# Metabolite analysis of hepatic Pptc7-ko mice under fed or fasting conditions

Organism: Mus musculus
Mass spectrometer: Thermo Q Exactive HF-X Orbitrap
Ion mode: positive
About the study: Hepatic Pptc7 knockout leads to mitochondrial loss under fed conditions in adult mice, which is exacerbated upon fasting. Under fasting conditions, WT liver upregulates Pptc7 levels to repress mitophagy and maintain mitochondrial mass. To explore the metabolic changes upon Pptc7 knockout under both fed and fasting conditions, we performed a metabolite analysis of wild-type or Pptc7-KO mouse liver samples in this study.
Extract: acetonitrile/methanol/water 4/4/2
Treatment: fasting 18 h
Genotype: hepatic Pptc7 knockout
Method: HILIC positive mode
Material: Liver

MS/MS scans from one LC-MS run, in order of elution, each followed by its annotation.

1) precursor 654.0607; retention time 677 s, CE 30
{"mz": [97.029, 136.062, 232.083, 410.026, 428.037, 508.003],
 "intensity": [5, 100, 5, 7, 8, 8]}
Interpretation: Ion C16H27N5O17P3+, likely [M+H]+ of C16H26N5O17P3; structure open. Likely class: Purine nucleotides. Confidence 0.93.
Peaks: 97.029 C5H5O2+; 136.062 C5H6N5+
Candidates for C16H26N5O17P3 [M+H]+, with the chance of each: COC1OC(COP(=O)(O)OP(=O)(O)OCC2OC(n3cnc4c(N)ncnc43)C(OP(=O)(O)O)C2O)C(O)C1O (in silico): 9%; CC1OC(OP(=O)(O)OP(=O)(O)OCC2OC(n3cnc4c(N)ncnc43)C(O)C2OP(=O)(O)O)C(O)C(O)C1O (in silico): 5%; CC1OC(OP(=O)(O)OP(=O)(O)OCC2OC(n3cnc4c(N)ncnc43)C(OP(=O)(O)O)C2O)C(O)C(O)C1O (in silico): 5%; something else: 81%

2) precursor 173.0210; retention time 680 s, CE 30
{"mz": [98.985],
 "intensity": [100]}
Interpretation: The ion is C3H10O6P+. Possibly formed in the source. Confidence 1.00.
Peaks: 98.985 H4O4P+ (loss of C3H6O2)

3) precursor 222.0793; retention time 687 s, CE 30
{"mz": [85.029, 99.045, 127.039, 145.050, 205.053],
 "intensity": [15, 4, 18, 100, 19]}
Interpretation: Best formula C8H15NO4S as [M+H]+; not identified further.
Peaks: 85.029 C4H5O2+ (loss of C4H11NO2S); 127.039 C6H7O3+ (loss of C2H9NOS); 145.050 C6H9O4+ (loss of C2H7NS); 205.053 C8H13O4S+ (loss of NH3)

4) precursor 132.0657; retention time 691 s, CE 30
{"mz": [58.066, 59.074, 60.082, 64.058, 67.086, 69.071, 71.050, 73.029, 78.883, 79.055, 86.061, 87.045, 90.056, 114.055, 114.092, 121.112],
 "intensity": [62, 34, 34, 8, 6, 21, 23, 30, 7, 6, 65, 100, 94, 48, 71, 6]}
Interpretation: Ion C5H10NO3+, likely [M+H]+ of C5H9NO3; structure open. Likely class: Carboxylic acids and derivatives. Confidence 0.98.
Peaks: 58.066 C3H8N+ (loss of C2H2O3); 60.082 C3H10N+ (loss of C2O3); 71.050 C4H7O+ (loss of CH3NO2); 73.029 C3H5O2+ (loss of C2H5NO); 86.061 C4H8NO+ (loss of CH2O2); 87.045 C4H7O2+ (loss of CH3NO); 90.056 C3H8NO2+ (loss of C2H2O); 114.055 C5H8NO2+ (loss of H2O)
Candidates for C5H9NO3 [M+H]+, with the chance of each: N-acetylalanine, CC(=O)NC(C)C(=O)O: 13%; something else: 87%

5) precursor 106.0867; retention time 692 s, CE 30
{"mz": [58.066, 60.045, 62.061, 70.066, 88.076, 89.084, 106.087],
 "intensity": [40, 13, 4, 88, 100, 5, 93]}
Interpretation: Ion C4H12NO2+, likely [M+H]+ of C4H11NO2; structure open. Confidence 0.98.
Peaks: 58.066 C3H8N+ (loss of CH4O2); 60.045 C2H6NO+ (loss of C2H6O); 70.066 C4H8N+ (loss of 2 H2O); 88.076 C4H10NO+ (loss of H2O); 106.087 C4H12NO2+ (precursor)
Candidates for C4H11NO2 [M+H]+, with the chance of each: Diethanolamine, OCCNCCO: 39%; something else: 61%

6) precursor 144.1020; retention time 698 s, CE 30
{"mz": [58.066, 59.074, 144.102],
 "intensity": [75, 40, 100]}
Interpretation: The ion is C7H14NO2+. Confidence 0.98.
Peaks: 58.066 C3H8N+ (loss of C4H6O2); 144.102 C7H14NO2+ (precursor)

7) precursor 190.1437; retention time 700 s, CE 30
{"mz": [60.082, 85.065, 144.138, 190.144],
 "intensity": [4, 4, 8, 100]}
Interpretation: The ion is C9H20NO3+. Confidence 1.00.
Peaks: 60.082 C3H10N+ (loss of C6H10O3); 85.065 C5H9O+ (loss of C4H11NO2); 144.138 C8H18NO+ (loss of CH2O2); 190.144 C9H20NO3+ (precursor)

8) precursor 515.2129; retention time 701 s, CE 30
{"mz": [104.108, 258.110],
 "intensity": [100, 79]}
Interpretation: The ion is C16H41N2O12P2+. Likely class: Glycerophospholipids. Confidence 0.95.
Peaks: 104.108 C5H14NO+; 258.110 C8H21NO6P+

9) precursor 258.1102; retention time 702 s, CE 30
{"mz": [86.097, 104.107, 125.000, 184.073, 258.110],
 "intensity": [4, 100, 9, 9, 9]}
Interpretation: Level 2: Glycero-3-phosphocholine | C8H21NO6P | [M]+ | C[N+](C)(C)CCOP(=O)(O)OCC(O)CO. Class: Glycerophospholipids.
Peaks: 86.097 C5H12N+ (loss of C3H9O6P); 104.107 C5H14NO+ (loss of C3H7O5P); 125.000 C2H6O4P+ (loss of C6H15NO2); 184.073 C5H15NO4P+ (loss of C3H6O2); 258.110 C8H21NO6P+ (precursor)

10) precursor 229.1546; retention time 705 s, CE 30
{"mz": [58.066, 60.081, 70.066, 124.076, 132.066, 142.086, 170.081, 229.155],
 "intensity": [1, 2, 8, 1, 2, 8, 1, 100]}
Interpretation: The ion is C11H21N2O3+. Likely class: Carboxylic acids and derivatives. Confidence 0.99.
Peaks: 58.066 C3H8N+ (loss of C8H13NO3); 60.081 C3H10N+ (loss of C8H11NO3); 70.066 C4H8N+ (loss of C7H13NO3); 124.076 C7H10NO+ (loss of C4H11NO2); 132.066 C5H10NO3+ (loss of C6H11N); 142.086 C7H12NO2+ (loss of C4H9NO); 170.081 C8H12NO3+ (loss of C3H9N); 229.155 C11H21N2O3+ (precursor)

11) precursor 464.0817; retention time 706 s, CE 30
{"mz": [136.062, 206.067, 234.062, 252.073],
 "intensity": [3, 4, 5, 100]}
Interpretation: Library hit: 2-[[9-[(2S,3S,4R,5R)-3,4-dihydroxy-5-(phosphonooxymethyl)oxolan-2-yl]purin-6-yl]amino]butanedioic acid; C14H18N5O11P; [M+H]+; O=C(O)CC(Nc1ncnc2c1ncn2C1OC(COP(=O)(O)O)C(O)C1O)C(=O)O. (Nucleosides, nucleotides, and analogues > Purine nucleotides)

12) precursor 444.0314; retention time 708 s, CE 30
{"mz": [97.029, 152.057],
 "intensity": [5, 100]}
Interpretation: Ion C10H16N5O11P2+, likely [M+H]+ of C10H15N5O11P2; structure open. Likely class: Purine nucleotides. Confidence 0.98.
Peaks: 97.029 C5H5O2+
Candidates for C10H15N5O11P2 [M+H]+, with the chance of each: Guanosine diphosphate, Nc1nc(=O)c2ncn(C3OC(COP(=O)(O)OP(=O)(O)O)C(O)C3O)c2[nH]1: 30%; N=C1c2ncn(C3OC(COP(=O)(O)OP(=O)(O)O)C(O)C3O)c2NC2ON12: 4%; something else: 66%

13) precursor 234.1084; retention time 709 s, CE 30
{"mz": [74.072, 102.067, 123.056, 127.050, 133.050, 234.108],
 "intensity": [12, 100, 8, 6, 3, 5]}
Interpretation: Ion C8H16N3O5+, likely [M+H]+ of C8H15N3O5; structure open. Confidence 0.92.
Peaks: 102.067 C3H8N3O+ (loss of C5H8O4); 123.056 C6H7N2O+ (loss of C2H9NO4); 127.050 C5H7N2O2+ (loss of C3H9NO3); 234.108 C8H16N3O5+ (precursor)

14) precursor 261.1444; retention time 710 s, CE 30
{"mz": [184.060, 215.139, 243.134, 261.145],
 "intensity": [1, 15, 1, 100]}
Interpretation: The ion is C11H21N2O5+. Likely class: Carboxylic acids and derivatives. Confidence 0.99.
Peaks: 215.139 C10H19N2O3+ (loss of CH2O2); 261.145 C11H21N2O5+ (precursor)

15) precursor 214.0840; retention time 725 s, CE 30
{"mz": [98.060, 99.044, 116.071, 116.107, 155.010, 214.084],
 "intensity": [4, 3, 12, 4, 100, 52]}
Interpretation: The ion is C8H17KNO3+. This ion alone may not settle the call. Confidence 0.96.
Peaks: 98.060 C5H8NO+ (loss of C3H9KO2); 116.071 C5H10NO2+ (loss of C3H7KO); 155.010 C5H8KO3+ (loss of C3H9N); 214.084 C8H17KNO3+ (precursor)

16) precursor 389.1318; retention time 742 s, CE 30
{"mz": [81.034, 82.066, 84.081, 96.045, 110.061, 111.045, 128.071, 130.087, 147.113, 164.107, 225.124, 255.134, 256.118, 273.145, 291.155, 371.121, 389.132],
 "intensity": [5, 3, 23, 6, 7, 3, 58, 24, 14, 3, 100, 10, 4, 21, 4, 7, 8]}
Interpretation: Level 3: related to the [M+H]+ ion of fructosyl-lysine, NC(CCCCNCC(=O)C(O)C(O)C(O)CO)C(=O)O, with +HO3P (+79.9663 Da). Ion C12H26N2O10P+, neutral C12H25N2O10P. The formula is firmer than the structure.
Peaks: 81.034 C5H5O+; 82.066 C5H8N+; 84.081 C5H10N+; 96.045 C5H6NO+; 110.061 C6H8NO+; 111.045 C6H7O2+; 128.071 C6H10NO2+; 130.087 C6H12NO2+; 147.113 C6H15N2O2+; 164.107 C10H14NO+; 225.124 C11H17N2O3+ (loss of CH9O7P); 291.155 C12H23N2O6+ (loss of H3PO4); 389.132 C12H26N2O10P+ (precursor)

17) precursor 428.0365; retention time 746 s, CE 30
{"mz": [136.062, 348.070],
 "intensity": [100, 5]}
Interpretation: C10H15N5O10P2, seen as [M+H]+. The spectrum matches Adenosine 5'-diphosphate, Nc1ncnc2c1ncn2C1OC(COP(=O)(O)OP(=O)(O)O)C(O)C1O (MSI level 2). The isomer Adenosine 3',5'-diphosphate (Nc1ncnc2c1ncn2C1OC(COP(=O)(O)O)C(OP(=O)(O)O)C1O) fits about as well. (Nucleosides, nucleotides, and analogues > Purine nucleotides).
Peaks: 136.062 C5H6N5+

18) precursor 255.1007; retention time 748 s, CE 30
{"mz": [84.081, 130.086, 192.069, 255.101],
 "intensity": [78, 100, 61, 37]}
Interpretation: Ion C8H19N2O5S+, likely [M+H]+ of C8H18N2O5S; structure open. Likely class: Carboxylic acids and derivatives. Confidence 0.99.
Peaks: 84.081 C5H10N+ (loss of C3H9NO5S); 130.086 C6H12NO2+ (loss of C2H7NO3S); 192.069 C7H14NO3S+ (loss of CH5NO2); 255.101 C8H19N2O5S+ (precursor)
Candidates for C8H18N2O5S [M+H]+, with the chance of each: NC(CCCCNCCS(=O)(=O)O)C(=O)O (in silico): 23%; something else: 77%
